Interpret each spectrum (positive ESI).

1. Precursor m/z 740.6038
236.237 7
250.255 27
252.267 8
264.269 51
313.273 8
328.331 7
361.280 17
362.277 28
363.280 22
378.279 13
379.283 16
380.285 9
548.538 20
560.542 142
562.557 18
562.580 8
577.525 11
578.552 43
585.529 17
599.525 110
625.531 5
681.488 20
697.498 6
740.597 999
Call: hexosylceramide; HexCer 37:2;O2; C43H81NO8; [M+H]+. tR 6.9 min.
Peak formulas, by exact mass: 740.597 = C43H82NO8+ precursor | 599.525 = C36H71O6+ | 578.552 = C37H72NO3+ | 562.557 = C37H72NO2+ | 560.542 = C37H70NO2+ | 548.538 = C36H70NO2+ | 379.283 = C23H39O4+ | 378.279 = C26H36NO+ | 313.273 = C19H37O3+ | 264.269 = C18H34N+ | 252.267 = C17H34N+ | 250.255 = C17H32N+ | 236.237 = C16H30N+

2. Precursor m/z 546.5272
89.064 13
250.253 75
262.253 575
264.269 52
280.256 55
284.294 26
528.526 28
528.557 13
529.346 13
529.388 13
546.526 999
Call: Likely formula C36H69NO3 ([M+H-H2O]+, ion C36H68NO2+). Class: Fatty Acyls. tR 7.0 min.
Peak formulas, by exact mass: 546.526 = C36H68NO2+ precursor | 284.294 = C18H38NO+ | 264.269 = C18H34N+ | 262.253 = C18H32N+ | 250.253 = C17H32N+

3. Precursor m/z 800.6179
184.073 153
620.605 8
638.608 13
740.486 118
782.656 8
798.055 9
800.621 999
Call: The ion is C45H87NO8P+. Class: Glycerophospholipids. tR 7.1 min.
Peak formulas, by exact mass: 800.621 = C45H87NO8P+ precursor | 638.608 = C40H80NO4+ | 184.073 = C5H15NO4P+

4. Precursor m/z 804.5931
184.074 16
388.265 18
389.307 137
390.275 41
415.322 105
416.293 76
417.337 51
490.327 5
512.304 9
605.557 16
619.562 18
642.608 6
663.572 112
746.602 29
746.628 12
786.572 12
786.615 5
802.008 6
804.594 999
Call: The ion is C47H83NO7P+. Class: Glycerophospholipids. tR 7.3 min.
Peak formulas, by exact mass: 804.594 = C47H83NO7P+ precursor | 663.572 = C45H75O3+ | 605.557 = C42H71NO+• | 417.337 = C27H45O3+ | 415.322 = C27H43O3+ | 390.275 = C20H41NO4P+ | 389.307 = C25H41O3+ | 388.265 = C27H34NO+ | 184.074 = C5H15NO4P+

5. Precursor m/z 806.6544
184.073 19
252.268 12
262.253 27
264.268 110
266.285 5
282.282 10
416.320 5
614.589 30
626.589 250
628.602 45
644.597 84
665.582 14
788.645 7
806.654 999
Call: Likely formula C48H89NO9 ([M+H-H2O]+, ion C48H88NO8+). Class: Sphingolipids. tR 7.4 min.
Peak formulas, by exact mass: 806.654 = C48H88NO8+ precursor | 665.582 = C45H77O3+ | 644.597 = C42H78NO3+ | 628.602 = C42H78NO2+ | 626.589 = C42H76NO2+ | 614.589 = C41H76NO2+ | 264.268 = C18H34N+ | 262.253 = C18H32N+ | 252.268 = C17H34N+

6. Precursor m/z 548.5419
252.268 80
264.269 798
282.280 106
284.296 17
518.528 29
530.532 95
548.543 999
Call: The ion is C36H70NO2+. Class: Sphingolipids. tR 7.4 min.
Peak formulas, by exact mass: 548.543 = C36H70NO2+ precursor | 530.532 = C36H68NO+ | 282.280 = C18H36NO+ | 264.269 = C18H34N+ | 252.268 = C17H34N+

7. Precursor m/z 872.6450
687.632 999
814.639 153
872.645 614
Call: The ion is C48H91NO10P+. Class: Glycerophospholipids. tR 7.5 min.
Peak formulas, by exact mass: 872.645 = C48H91NO10P+ precursor | 687.632 = C45H83O4+

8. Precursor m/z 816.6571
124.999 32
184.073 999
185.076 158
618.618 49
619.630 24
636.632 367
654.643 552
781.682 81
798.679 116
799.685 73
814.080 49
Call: Likely formula C46H90NO8P ([M+H]+, ion C46H91NO8P+). Class: Glycerophospholipids. tR 8.1 min.
Peak formulas, by exact mass: 636.632 = C41H82NO3+ | 618.618 = C41H80NO2+ | 184.073 = C5H15NO4P+

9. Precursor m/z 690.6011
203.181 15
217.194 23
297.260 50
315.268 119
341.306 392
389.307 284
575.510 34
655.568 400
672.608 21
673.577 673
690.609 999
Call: Level 3: C43H76O5 | [M+NH4]+ | DG 18:0_22:4 or isomer. Belongs to diacylglycerol. tR 8.4 min.
Peak formulas, by exact mass: 690.609 = C43H80NO5+ precursor | 673.577 = C43H77O5+ | 655.568 = C43H75O4+ | 389.307 = C25H41O3+ | 341.306 = C21H41O3+ | 315.268 = C22H35O+ | 297.260 = C22H33+ | 217.194 = C16H25+

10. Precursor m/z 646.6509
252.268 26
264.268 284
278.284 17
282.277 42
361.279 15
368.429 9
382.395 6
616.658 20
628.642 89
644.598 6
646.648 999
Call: The ion is C43H84NO2+. Class: Sphingolipids. tR 8.6 min.
Peak formulas, by exact mass: 646.648 = C43H84NO2+ precursor | 628.642 = C43H82NO+ | 282.277 = C18H36NO+ | 278.284 = C19H36N+ | 264.268 = C18H34N+ | 252.268 = C17H34N+

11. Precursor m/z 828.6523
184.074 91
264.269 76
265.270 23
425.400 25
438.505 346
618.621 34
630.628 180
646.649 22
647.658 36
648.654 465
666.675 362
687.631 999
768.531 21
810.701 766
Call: The ion is C47H91NO8P+. Class: Glycerophospholipids. tR 8.6 min.
Peak formulas, by exact mass: 687.631 = C45H83O4+ | 666.675 = C43H88NO3+ | 438.505 = C30H64N+ | 264.269 = C18H34N+ | 184.074 = C5H15NO4P+

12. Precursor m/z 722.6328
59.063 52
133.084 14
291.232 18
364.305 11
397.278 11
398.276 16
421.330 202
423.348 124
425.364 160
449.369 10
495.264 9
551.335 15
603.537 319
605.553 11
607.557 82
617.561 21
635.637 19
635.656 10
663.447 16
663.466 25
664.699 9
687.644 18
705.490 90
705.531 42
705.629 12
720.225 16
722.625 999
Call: The ion is C44H84NO6+. Class: Glycerolipids. tR 9.1 min.
Peak formulas, by exact mass: 722.625 = C44H84NO6+ precursor | 635.637 = C42H83O3+ | 603.537 = C39H71O4+ | 425.364 = C26H49O4+ | 423.348 = C26H47O4+ | 421.330 = C26H45O4+ | 291.232 = C19H31O2+

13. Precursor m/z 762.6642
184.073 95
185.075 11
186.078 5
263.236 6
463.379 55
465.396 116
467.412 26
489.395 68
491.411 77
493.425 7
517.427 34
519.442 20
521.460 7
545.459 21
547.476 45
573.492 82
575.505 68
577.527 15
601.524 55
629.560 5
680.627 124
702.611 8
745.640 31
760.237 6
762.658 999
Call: Precursor ion composition C47H88NO6+; no structure assigned. tR 9.3 min.
Peak formulas, by exact mass: 762.658 = C47H88NO6+ precursor | 745.640 = C47H85O6+ | 575.505 = C37H67O4+ | 573.492 = C37H65O4+ | 547.476 = C35H63O4+ | 545.459 = C35H61O4+ | 521.460 = C33H61O4+ | 519.442 = C33H59O4+ | 517.427 = C33H57O4+ | 493.425 = C31H57O4+ | 491.411 = C31H55O4+ | 489.395 = C31H53O4+ | 467.412 = C29H55O4+ | 465.396 = C29H53O4+ | 463.379 = C29H51O4+ | 263.236 = C18H31O+ | 184.073 = C9H12O4+•

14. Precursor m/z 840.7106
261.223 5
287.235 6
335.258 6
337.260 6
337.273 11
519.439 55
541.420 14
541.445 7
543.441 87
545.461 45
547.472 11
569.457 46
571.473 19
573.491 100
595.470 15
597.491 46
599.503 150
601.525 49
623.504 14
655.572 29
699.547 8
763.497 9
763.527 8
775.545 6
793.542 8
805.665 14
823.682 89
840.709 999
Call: The ion is C53H94NO6+. Class: Glycerolipids. tR 9.6 min.
Peak formulas, by exact mass: 840.709 = C53H94NO6+ precursor | 823.682 = C53H91O6+ | 805.665 = C53H89O5+ | 623.504 = C41H67O4+ | 599.503 = C39H67O4+ | 597.491 = C39H65O4+ | 595.470 = C39H63O4+ | 573.491 = C37H65O4+ | 571.473 = C37H63O4+ | 569.457 = C37H61O4+ | 547.472 = C35H63O4+ | 543.441 = C35H59O4+ | 541.445 = C32H61O6+ | 519.439 = C33H59O4+ | 337.273 = C21H37O3+ | 337.260 = C17H37O6+

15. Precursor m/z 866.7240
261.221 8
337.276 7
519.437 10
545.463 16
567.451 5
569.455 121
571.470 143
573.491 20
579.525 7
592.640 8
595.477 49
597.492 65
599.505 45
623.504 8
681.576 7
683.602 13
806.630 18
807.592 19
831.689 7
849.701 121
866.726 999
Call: The ion is C55H96NO6+. Class: Glycerolipids. tR 9.6 min.
Peak formulas, by exact mass: 866.726 = C55H96NO6+ precursor | 849.701 = C55H93O6+ | 831.689 = C55H91O5+ | 683.602 = C45H79O4+ | 623.504 = C41H67O4+ | 599.505 = C39H67O4+ | 597.492 = C39H65O4+ | 595.477 = C35H65NO6+• | 592.640 = C40H82NO+ | 571.470 = C37H63O4+ | 569.455 = C37H61O4+ | 519.437 = C33H59O4+ | 261.221 = C18H29O+

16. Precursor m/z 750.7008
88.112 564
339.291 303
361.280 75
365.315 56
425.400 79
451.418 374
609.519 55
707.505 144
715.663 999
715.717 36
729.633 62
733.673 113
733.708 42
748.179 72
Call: The ion is C47H92NO5+. Class: Glycerolipids. tR 9.7 min.
Peak formulas, by exact mass: 733.673 = C47H89O5+ | 715.663 = C47H87O4+ | 451.418 = C29H55O3+ | 425.400 = C27H53O3+ | 339.291 = C21H39O3+

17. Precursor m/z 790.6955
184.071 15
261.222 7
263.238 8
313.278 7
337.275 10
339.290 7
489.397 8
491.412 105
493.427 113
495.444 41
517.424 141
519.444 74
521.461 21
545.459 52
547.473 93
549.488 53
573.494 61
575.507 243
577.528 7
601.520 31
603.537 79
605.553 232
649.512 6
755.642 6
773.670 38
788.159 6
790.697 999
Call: The ion is C49H92NO6+. Class: Glycerolipids. tR 9.7 min.
Peak formulas, by exact mass: 790.697 = C49H92NO6+ precursor | 773.670 = C49H89O6+ | 605.553 = C39H73O4+ | 603.537 = C39H71O4+ | 601.520 = C39H69O4+ | 575.507 = C37H67O4+ | 549.488 = C35H65O4+ | 547.473 = C35H63O4+ | 545.459 = C35H61O4+ | 519.444 = C33H59O4+ | 517.424 = C33H57O4+ | 495.444 = C31H59O4+ | 493.427 = C31H57O4+ | 491.412 = C31H55O4+

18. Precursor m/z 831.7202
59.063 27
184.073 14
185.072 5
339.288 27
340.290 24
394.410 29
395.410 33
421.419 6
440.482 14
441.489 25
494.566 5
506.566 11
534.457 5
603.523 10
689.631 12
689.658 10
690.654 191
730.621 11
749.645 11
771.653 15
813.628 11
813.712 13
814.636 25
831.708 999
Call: The ion is C51H95N2O6+. This ion alone may not settle the call. tR 9.7 min.
Peak formulas, by exact mass: 813.712 = C51H93N2O5+ | 771.653 = C49H87O6+ | 690.654 = C48H84NO+ | 506.566 = C35H72N+ | 440.482 = C29H62NO+ | 340.290 = C23H36N2+• | 339.288 = C21H39O3+

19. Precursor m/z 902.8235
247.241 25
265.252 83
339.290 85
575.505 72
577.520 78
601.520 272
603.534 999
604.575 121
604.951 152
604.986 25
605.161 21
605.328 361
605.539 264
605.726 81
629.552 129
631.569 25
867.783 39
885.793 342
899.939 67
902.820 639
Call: The ion is C57H108NO6+. Class: Glycerolipids. tR 10.6 min.
Peak formulas, by exact mass: 902.820 = C57H108NO6+ precursor | 885.793 = C57H105O6+ | 629.552 = C41H73O4+ | 605.539 = C38H71NO4+• | 603.534 = C39H71O4+ | 601.520 = C39H69O4+ | 577.520 = C37H69O4+ | 575.505 = C37H67O4+ | 339.290 = C21H39O3+ | 265.252 = C18H33O+

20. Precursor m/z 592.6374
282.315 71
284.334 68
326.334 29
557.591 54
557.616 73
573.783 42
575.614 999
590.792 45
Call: The ion is C40H82NO+. tR 10.7 min.
Peak formulas, by exact mass: 575.614 = C40H79O+ | 282.315 = C19H40N+

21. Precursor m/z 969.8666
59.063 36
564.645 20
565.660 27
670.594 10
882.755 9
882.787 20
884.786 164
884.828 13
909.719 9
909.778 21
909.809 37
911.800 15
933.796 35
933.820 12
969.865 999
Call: The ion is C61H113N2O6+. This ion alone may not settle the call. tR 10.7 min.
Peak formulas, by exact mass: 969.865 = C61H113N2O6+ precursor | 911.800 = C59H107O6+ | 909.809 = C58H105N2O5+ | 909.778 = C58H103NO6+• | 884.786 = C60H102NO3+ | 882.787 = C57H104NO5+ | 882.755 = C56H100NO6+ | 670.594 = C40H80NO6+ | 564.645 = C39H82N+

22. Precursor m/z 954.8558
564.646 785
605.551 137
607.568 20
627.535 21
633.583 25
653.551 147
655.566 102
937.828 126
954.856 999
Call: The ion is C61H112NO6+. Class: Glycerolipids. tR 10.8 min.
Peak formulas, by exact mass: 954.856 = C61H112NO6+ precursor | 937.828 = C61H109O6+ | 655.566 = C43H75O4+ | 653.551 = C43H73O4+ | 605.551 = C39H73O4+ | 564.646 = C39H82N+

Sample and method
Sample origin: Mus musculus
This injection: treatment: high-fat diet plus streptozotocin; material: dorsal root ganglia; strain: C57BL/6; time: 24 weeks of age
Data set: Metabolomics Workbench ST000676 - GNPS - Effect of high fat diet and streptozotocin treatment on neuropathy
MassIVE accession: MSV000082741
